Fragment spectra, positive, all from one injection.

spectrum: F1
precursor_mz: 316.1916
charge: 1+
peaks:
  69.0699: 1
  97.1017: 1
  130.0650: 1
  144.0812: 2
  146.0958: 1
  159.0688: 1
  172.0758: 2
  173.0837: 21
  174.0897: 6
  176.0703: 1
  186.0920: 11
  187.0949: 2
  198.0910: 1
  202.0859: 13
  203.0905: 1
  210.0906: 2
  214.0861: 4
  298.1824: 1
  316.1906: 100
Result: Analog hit: HMHQ | CCCCCCCc1nc2ccccc2c(O)c1C | [M+H]+ | delta +58.0055 | +C2H2O2. 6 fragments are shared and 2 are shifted. Likely C19H25NO3, observed as [M+H]+. Treat the relationship as a lead only. It comes off at 9.4 min.
Peak formulas, by exact mass: 130.0650 C9H8N+; 144.0812 C10H10N+; 172.0758 C11H10NO+; 173.0837 C11H11NO+•; 186.0920 C12H12NO+; 202.0859 C12H12NO2+; 316.1906 precursor

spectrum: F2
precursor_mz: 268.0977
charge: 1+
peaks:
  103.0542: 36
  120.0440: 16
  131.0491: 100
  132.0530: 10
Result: Ion C16H14NO3+, likely [M+H]+ of C16H13NO3; structure open. Likely class: Cinnamic acids and derivatives. (p = 0.98). It comes off at 9.4 min.
Peak formulas, by exact mass: 103.0542 C8H7+; 120.0440 C7H6NO+; 131.0491 C9H7O+
Chance of each structure for C16H13NO3 [M+H]+: 2-[[(E)-3-phenylprop-2-enoyl]amino]benzoic acid, O=C(C=Cc1ccccc1)Nc1ccccc1C(=O)O, p=0.22; none of these, p=0.78

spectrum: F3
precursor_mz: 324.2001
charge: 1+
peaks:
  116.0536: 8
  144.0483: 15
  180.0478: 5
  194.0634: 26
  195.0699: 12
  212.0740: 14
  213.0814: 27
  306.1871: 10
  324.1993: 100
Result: Tentative composition C18H30NO2S+. (p = 0.51). It comes off at 9.4 min.
Peak formulas, by exact mass: 116.0536 C5H10NS+; 144.0483 C6H10NOS+; 180.0478 C9H10NOS+; 194.0634 C10H12NOS+; 212.0740 C10H14NO2S+; 213.0814 C10H15NO2S+•; 324.1993 precursor

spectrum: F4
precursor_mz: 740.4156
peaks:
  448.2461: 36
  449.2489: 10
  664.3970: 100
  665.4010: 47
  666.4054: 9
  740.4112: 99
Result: Unassigned. It comes off at 9.4 min.

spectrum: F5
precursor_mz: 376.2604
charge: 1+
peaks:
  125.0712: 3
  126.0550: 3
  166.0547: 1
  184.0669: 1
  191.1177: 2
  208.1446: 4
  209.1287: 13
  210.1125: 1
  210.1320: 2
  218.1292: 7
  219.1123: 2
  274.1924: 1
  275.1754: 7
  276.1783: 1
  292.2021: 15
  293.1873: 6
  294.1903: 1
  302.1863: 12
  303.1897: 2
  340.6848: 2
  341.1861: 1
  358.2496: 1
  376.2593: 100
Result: The ion is C21H34N3O3+. Likely class: Benzene and substituted derivatives. (p = 0.94). It comes off at 9.5 min.
Peak formulas, by exact mass: 125.0712 C6H9N2O+; 126.0550 C6H8NO2+; 191.1177 C11H15N2O+; 208.1446 C11H18N3O+; 209.1287 C11H17N2O2+; 210.1125 C11H16NO3+; 218.1292 C12H16N3O+; 219.1123 C12H15N2O2+; 274.1924 C16H24N3O+; 275.1754 C16H23N2O2+; 292.2021 C16H26N3O2+ loss of C5H8O; 302.1863 C17H24N3O2+ loss of C4H10O; 358.2496 C21H32N3O2+ loss of H2O; 376.2593 precursor

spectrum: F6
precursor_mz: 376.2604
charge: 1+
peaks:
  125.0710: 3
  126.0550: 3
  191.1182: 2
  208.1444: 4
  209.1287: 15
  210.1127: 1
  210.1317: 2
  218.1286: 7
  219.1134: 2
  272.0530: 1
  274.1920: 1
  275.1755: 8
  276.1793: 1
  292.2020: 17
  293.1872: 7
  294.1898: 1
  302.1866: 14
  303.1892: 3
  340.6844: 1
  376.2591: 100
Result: The ion is C21H34N3O3+. Likely class: Benzene and substituted derivatives. (p = 0.94). It comes off at 9.5 min.
Peak formulas, by exact mass: 125.0710 C6H9N2O+; 126.0550 C6H8NO2+; 191.1182 C11H15N2O+; 208.1444 C11H18N3O+; 209.1287 C11H17N2O2+; 210.1127 C11H16NO3+; 218.1286 C12H16N3O+; 219.1134 C12H15N2O2+; 274.1920 C16H24N3O+; 275.1755 C16H23N2O2+; 292.2020 C16H26N3O2+ loss of C5H8O; 293.1872 C16H25N2O3+ loss of C5H9N; 302.1866 C17H24N3O2+ loss of C4H10O; 376.2591 precursor

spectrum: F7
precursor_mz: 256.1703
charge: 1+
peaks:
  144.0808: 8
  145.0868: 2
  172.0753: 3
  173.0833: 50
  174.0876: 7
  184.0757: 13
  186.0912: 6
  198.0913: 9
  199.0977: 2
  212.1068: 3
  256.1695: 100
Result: The ion is C17H22NO+. Likely class: Quinolines and derivatives. (p = 1.00). It comes off at 9.5 min.
Peak formulas, by exact mass: 144.0808 C10H10N+; 172.0753 C11H10NO+ loss of C6H12; 173.0833 C11H11NO+•; 184.0757 C12H10NO+ loss of C5H12; 186.0912 C12H12NO+ loss of C5H10; 198.0913 C13H12NO+ loss of C4H10; 212.1068 C14H14NO+ loss of C3H8; 256.1695 precursor

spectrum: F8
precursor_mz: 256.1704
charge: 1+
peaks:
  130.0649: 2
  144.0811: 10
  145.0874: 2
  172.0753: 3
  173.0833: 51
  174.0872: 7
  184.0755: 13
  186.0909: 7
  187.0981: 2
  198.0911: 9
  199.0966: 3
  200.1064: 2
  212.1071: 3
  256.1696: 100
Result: The ion is C17H22NO+. Likely class: Quinolines and derivatives. (p = 1.00). It comes off at 9.5 min.
Peak formulas, by exact mass: 130.0649 C9H8N+; 144.0811 C10H10N+; 172.0753 C11H10NO+ loss of C6H12; 173.0833 C11H11NO+•; 184.0755 C12H10NO+ loss of C5H12; 186.0909 C12H12NO+ loss of C5H10; 198.0911 C13H12NO+ loss of C4H10; 200.1064 C13H14NO+ loss of C4H8; 212.1071 C14H14NO+ loss of C3H8; 256.1696 precursor

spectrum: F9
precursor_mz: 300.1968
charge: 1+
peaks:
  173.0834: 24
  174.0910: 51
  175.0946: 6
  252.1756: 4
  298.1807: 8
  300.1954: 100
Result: Ion C19H26NO2+, likely [M+H]+ of C19H25NO2; structure open. Likely class: Quinolines and derivatives. (p = 0.97). It comes off at 9.5 min.
Peak formulas, by exact mass: 173.0834 C11H11NO+•; 174.0910 C11H12NO+; 252.1756 C18H22N+ loss of CH4O2; 300.1954 precursor
Chance of each structure for C19H25NO2 [M+H]+: CCCCCCC=CCc1c(C)c(O)c2ccccc2[n+]1[O-], p=0.15; 2-[(E)-1-hydroxynon-2-enyl]-3-methyl-1H-quinolin-4-one, CCCCCCC=CC(O)c1[nH]c2ccccc2c(=O)c1C, p=0.06; CCCCCCC1OC1Cc1[nH]c2ccccc2c(=O)c1C (in silico), p=0.03; CCCCCCCC(=O)Cc1[nH]c2ccccc2c(=O)c1C (in silico), p=0.03; none of these, p=0.73

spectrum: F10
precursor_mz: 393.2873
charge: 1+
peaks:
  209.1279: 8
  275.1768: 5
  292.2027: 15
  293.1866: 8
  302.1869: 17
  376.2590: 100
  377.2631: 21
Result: Ion C21H37N4O3+, likely [M+NH4]+ of C21H33N3O3; structure open. Likely class: Benzene and substituted derivatives. (p = 0.90). It comes off at 9.5 min.
Peak formulas, by exact mass: 209.1279 C11H17N2O2+; 292.2027 C16H26N3O2+; 293.1866 C16H25N2O3+; 302.1869 C19H26O3+•; 376.2590 C21H34N3O3+ loss of NH3
Chance of each structure for C21H33N3O3 [M+NH4]+: CC(C)(C)C(=O)Nc1cc(NC(=O)C(C)(C)C)cc(NC(=O)C(C)(C)C)c1, p=0.52; N-[3,5-bis(2-methylbutanoylamino)phenyl]-2-methylbutanamide, CCC(C)C(=O)Nc1cc(NC(=O)C(C)CC)cc(NC(=O)C(C)CC)c1, p=0.05; none of these, p=0.43

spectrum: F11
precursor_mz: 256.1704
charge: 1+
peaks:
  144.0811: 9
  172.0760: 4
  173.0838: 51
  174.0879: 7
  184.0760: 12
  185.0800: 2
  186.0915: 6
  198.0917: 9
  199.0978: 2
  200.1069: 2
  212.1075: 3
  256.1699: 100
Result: The ion is C17H22NO+. Likely class: Quinolines and derivatives. (p = 1.00). It comes off at 9.5 min.
Peak formulas, by exact mass: 144.0811 C10H10N+; 172.0760 C11H10NO+ loss of C6H12; 173.0838 C11H11NO+•; 184.0760 C12H10NO+ loss of C5H12; 186.0915 C12H12NO+ loss of C5H10; 198.0917 C13H12NO+ loss of C4H10; 200.1069 C13H14NO+ loss of C4H8; 212.1075 C14H14NO+ loss of C3H8; 256.1699 precursor

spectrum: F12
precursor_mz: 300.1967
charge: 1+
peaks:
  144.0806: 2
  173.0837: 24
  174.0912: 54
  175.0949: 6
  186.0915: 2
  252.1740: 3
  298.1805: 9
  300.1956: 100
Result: Level 3: related to the [M+H]+ ion of HMNQ, CCCCCCCCCc1[nH]c2ccccc2c(=O)c1C, with +O -H2 (+13.9793 Da). 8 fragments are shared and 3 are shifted. Likely C19H25NO2, observed as [M+H]+. The scaffold is a hypothesis. It comes off at 9.5 min.
Peak formulas, by exact mass: 144.0806 C10H10N+; 173.0837 C11H11NO+•; 174.0912 C11H12NO+; 186.0915 C12H12NO+; 300.1956 precursor

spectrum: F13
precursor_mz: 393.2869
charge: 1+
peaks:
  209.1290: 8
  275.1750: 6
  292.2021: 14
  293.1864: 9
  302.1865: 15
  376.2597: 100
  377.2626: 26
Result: Ion C21H37N4O3+, likely [M+NH4]+ of C21H33N3O3; structure open. Likely class: Benzene and substituted derivatives. (p = 0.90). It comes off at 9.5 min.
Peak formulas, by exact mass: 209.1290 C11H17N2O2+; 275.1750 C16H23N2O2+; 292.2021 C16H26N3O2+; 293.1864 C16H25N2O3+; 376.2597 C21H34N3O3+ loss of NH3
Chance of each structure for C21H33N3O3 [M+NH4]+: CC(C)(C)C(=O)Nc1cc(NC(=O)C(C)(C)C)cc(NC(=O)C(C)(C)C)c1, p=0.52; N-[3,5-bis(2-methylbutanoylamino)phenyl]-2-methylbutanamide, CCC(C)C(=O)Nc1cc(NC(=O)C(C)CC)cc(NC(=O)C(C)CC)c1, p=0.05; none of these, p=0.43

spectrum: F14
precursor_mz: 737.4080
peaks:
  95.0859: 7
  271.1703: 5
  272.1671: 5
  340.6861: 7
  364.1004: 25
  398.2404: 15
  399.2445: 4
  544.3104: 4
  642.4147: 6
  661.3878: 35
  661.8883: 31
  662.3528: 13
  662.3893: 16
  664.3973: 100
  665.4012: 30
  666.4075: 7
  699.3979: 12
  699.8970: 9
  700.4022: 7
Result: Unassigned. It comes off at 9.5 min.

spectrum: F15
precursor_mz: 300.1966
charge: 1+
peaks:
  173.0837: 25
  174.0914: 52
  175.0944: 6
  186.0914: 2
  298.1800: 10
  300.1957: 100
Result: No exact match. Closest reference: HMNQ, CCCCCCCCCc1[nH]c2ccccc2c(=O)c1C ([M+H]+ 286.2165), shifted by +13.9793 (+O -H2). 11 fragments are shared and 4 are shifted. Formula C19H25NO2, [M+H]+. The scaffold is a hypothesis. It comes off at 9.6 min.
Peak formulas, by exact mass: 173.0837 C11H11NO+•; 174.0914 C11H12NO+; 186.0914 C12H12NO+; 300.1957 precursor

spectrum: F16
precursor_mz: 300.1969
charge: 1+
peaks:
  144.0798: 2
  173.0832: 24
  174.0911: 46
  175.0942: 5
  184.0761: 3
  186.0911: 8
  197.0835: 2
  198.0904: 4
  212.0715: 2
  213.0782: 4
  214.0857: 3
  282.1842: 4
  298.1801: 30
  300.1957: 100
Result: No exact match. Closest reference: HMNQ, CCCCCCCCCc1[nH]c2ccccc2c(=O)c1C ([M+H]+ 286.2165), shifted by +13.9793 (+O -H2). 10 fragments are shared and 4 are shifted. So [M+H]+ of C19H25NO2. Probably CH2 oxidized to a carbonyl; the site is not known. Treat the relationship as a lead only. It comes off at 9.6 min.
Peak formulas, by exact mass: 173.0832 C11H11NO+•; 174.0911 C11H12NO+; 184.0761 C12H10NO+; 186.0911 C12H12NO+; 214.0857 C13H12NO2+ loss of C6H14; 300.1957 precursor

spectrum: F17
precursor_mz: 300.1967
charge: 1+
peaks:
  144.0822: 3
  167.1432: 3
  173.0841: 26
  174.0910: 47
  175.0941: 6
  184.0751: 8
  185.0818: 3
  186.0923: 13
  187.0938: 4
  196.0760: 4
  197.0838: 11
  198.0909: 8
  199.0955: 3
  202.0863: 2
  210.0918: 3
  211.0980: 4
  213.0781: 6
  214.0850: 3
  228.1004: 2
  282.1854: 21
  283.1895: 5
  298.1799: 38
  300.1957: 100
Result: Ion C19H26NO2+, likely [M+H]+ of C19H25NO2; structure open. Likely class: Quinolines and derivatives. (p = 0.97). It comes off at 9.6 min.
Peak formulas, by exact mass: 167.1432 C11H19O+; 173.0841 C11H11NO+•; 174.0910 C11H12NO+; 184.0751 C12H10NO+; 186.0923 C12H12NO+; 197.0838 C13H11NO+•; 198.0909 C13H12NO+; 202.0863 C12H12NO2+ loss of C7H14; 282.1854 C19H24NO+ loss of H2O; 300.1957 precursor
Chance of each structure for C19H25NO2 [M+H]+: CCCCCCC=CCc1c(C)c(O)c2ccccc2[n+]1[O-], p=0.15; 2-[(E)-1-hydroxynon-2-enyl]-3-methyl-1H-quinolin-4-one, CCCCCCC=CC(O)c1[nH]c2ccccc2c(=O)c1C, p=0.06; CCCCCCC1OC1Cc1[nH]c2ccccc2c(=O)c1C (in silico), p=0.03; CCCCCCCC(=O)Cc1[nH]c2ccccc2c(=O)c1C (in silico), p=0.03; none of these, p=0.73

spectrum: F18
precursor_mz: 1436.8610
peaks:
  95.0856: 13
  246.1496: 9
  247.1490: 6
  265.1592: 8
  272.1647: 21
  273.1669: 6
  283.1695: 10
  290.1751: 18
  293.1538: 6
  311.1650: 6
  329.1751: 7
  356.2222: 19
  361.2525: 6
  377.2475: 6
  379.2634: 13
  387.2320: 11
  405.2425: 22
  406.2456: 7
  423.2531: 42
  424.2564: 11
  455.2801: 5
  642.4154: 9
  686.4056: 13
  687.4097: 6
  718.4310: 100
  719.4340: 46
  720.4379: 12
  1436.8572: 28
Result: Unassigned. It comes off at 9.7 min.

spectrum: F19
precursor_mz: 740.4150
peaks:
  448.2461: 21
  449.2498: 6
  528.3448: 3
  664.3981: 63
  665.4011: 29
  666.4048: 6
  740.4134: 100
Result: Unknown. It comes off at 9.7 min.

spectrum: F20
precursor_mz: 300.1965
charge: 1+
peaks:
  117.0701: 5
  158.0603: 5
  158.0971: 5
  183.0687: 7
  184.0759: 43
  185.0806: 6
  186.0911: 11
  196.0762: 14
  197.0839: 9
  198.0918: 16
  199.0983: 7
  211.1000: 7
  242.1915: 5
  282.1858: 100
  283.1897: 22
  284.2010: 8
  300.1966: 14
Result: Level 4: C19H25NO2 | [M+H]+. It comes off at 9.7 min.
Peak formulas, by exact mass: 117.0701 C9H9+; 158.0603 C10H8NO+; 158.0971 C11H12N+; 184.0759 C12H10NO+; 186.0911 C12H12NO+; 198.0918 C13H12NO+; 242.1915 C17H24N+ loss of C2H2O2; 282.1858 C19H24NO+ loss of H2O; 300.1966 precursor

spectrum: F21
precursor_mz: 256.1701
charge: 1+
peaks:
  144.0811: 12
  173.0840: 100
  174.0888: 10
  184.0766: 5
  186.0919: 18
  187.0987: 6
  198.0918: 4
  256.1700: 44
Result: The ion is C17H22NO+. Likely class: Quinolines and derivatives. (p = 1.00). It comes off at 9.7 min.
Peak formulas, by exact mass: 144.0811 C10H10N+; 173.0840 C11H11NO+•; 184.0766 C12H10NO+ loss of C5H12; 186.0919 C12H12NO+ loss of C5H10; 198.0918 C13H12NO+ loss of C4H10; 256.1700 precursor

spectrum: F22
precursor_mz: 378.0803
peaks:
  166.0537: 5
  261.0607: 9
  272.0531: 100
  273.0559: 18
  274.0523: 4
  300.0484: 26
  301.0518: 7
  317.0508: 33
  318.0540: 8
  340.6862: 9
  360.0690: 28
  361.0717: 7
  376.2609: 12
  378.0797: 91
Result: Not annotated. It comes off at 9.7 min.

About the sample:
Species: Burkholderia
Acquired on: impact
Extract: ethyl acetate
Time: 48 h
Strain: Burkholderia multivorans CF-1
Medium: LB
Title: Burkholderia trimethoprim LB
Keywords: Burkholderia, Trimethoprim
